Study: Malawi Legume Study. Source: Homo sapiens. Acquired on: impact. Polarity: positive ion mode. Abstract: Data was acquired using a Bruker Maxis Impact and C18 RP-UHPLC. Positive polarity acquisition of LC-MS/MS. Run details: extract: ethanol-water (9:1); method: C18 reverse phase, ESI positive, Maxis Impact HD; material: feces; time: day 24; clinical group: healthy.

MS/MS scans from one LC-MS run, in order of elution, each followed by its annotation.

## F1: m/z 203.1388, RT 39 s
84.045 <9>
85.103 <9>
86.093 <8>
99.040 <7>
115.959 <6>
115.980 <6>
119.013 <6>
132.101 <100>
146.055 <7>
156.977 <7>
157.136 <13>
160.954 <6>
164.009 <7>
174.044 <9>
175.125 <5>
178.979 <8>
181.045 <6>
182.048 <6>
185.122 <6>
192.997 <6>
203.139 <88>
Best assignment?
Ion C9H19N2O3+, likely [M+H]+ of C9H18N2O3; structure open. Likely class: Carboxylic acids and derivatives. Estimated probability 0.91.
Ranked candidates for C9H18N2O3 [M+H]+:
Ala-Leu, CC(C)CC(NC(=O)C(C)N)C(=O)O (0.29)
Ala-Ile, CCC(C)C(NC(=O)C(C)N)C(=O)O (0.15)
H-Beta-Ala-Leu-OH, CC(C)CC(NC(=O)CCN)C(=O)O (0.04)
not listed (0.52)
Peak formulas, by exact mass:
m/z 84.045 C4H6NO+
m/z 132.101 C6H14NO2+ (loss of C3H5NO)
m/z 203.139 C9H19N2O3+ (precursor)

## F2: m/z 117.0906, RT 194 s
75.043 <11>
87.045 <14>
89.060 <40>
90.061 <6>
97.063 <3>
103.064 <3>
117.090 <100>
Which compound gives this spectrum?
Ion C6H13O2+, likely [M+H]+ of C6H12O2; structure open. Estimated probability 0.98.
Ranked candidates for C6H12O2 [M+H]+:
hexanoate, CCCCCC(=O)O (0.37)
4-Methylvaleric acid, CC(C)CCC(=O)O (0.07)
2-Methylvaleric Acid, CCCC(C)C(=O)O (0.04)
2,2-dimethylbutyric acid, CCC(C)(C)C(=O)O (0.03)
2-ethylbutyric acid, CCC(CC)C(=O)O (0.03)
not listed (0.46)
Peak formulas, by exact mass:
m/z 87.045 C4H7O2+ (loss of C2H6)
m/z 89.060 C4H9O2+ (loss of C2H4)
m/z 117.090 C6H13O2+ (precursor)

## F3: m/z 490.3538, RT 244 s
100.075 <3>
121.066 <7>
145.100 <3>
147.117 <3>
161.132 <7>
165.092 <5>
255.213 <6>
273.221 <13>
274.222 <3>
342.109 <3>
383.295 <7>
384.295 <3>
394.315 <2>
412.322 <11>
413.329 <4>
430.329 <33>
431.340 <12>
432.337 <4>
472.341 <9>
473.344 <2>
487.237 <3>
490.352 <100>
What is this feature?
Composition C29H48NO5+; not identified further. Estimated probability 1.00.
Peak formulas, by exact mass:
m/z 100.075 C5H10NO+
m/z 121.066 C8H9O+
m/z 147.117 C11H15+
m/z 161.132 C12H17+
m/z 165.092 C10H13O2+
m/z 255.213 C19H27+
m/z 273.221 C19H29O+
m/z 383.295 C26H39O2+
m/z 412.322 C27H42NO2+ (loss of C2H6O3)
m/z 430.329 C27H44NO3+ (loss of C2H4O2)
m/z 472.341 C29H46NO4+ (loss of H2O)
m/z 490.352 C29H48NO5+ (precursor)

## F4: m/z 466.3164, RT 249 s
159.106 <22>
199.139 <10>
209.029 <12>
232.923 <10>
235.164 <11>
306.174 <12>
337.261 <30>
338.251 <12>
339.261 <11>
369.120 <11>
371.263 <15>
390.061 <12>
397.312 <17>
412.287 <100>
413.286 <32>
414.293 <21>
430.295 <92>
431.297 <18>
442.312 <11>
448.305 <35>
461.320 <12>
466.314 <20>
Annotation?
Composition C26H44NO6+; not identified further. Estimated probability 0.99.
Peak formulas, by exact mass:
m/z 338.251 C16H36NO6+
m/z 412.287 C26H38NO3+ (loss of 3 H2O)
m/z 430.295 C26H40NO4+ (loss of 2 H2O)
m/z 448.305 C26H42NO5+ (loss of H2O)
m/z 466.314 C26H44NO6+ (precursor)

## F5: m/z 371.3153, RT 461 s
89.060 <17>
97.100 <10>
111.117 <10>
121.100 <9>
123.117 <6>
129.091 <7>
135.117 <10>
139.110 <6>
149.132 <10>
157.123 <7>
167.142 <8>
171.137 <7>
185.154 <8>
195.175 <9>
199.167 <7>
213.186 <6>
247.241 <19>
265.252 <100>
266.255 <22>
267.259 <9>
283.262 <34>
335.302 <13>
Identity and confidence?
Ion formula probably C22H43O4+. Estimated probability 0.50.
Peak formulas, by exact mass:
m/z 97.100 C7H13+
m/z 111.117 C8H15+
m/z 121.100 C9H13+
m/z 123.117 C9H15+
m/z 129.091 C7H13O2+
m/z 135.117 C10H15+
m/z 149.132 C11H17+
m/z 157.123 C9H17O2+
m/z 167.142 C11H19O+
m/z 171.137 C10H19O2+
m/z 185.154 C11H21O2+
m/z 195.175 C13H23O+
m/z 213.186 C13H25O2+
m/z 265.252 C18H33O+
m/z 283.262 C18H35O2+ (loss of C4H8O2)

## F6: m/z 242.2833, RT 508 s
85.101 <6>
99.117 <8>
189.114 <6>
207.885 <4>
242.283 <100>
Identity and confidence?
Composition C16H36N+; not identified further. Estimated probability 1.00.
Peak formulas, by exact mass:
m/z 85.101 C6H13+
m/z 99.117 C7H15+
m/z 242.283 C16H36N+ (precursor)
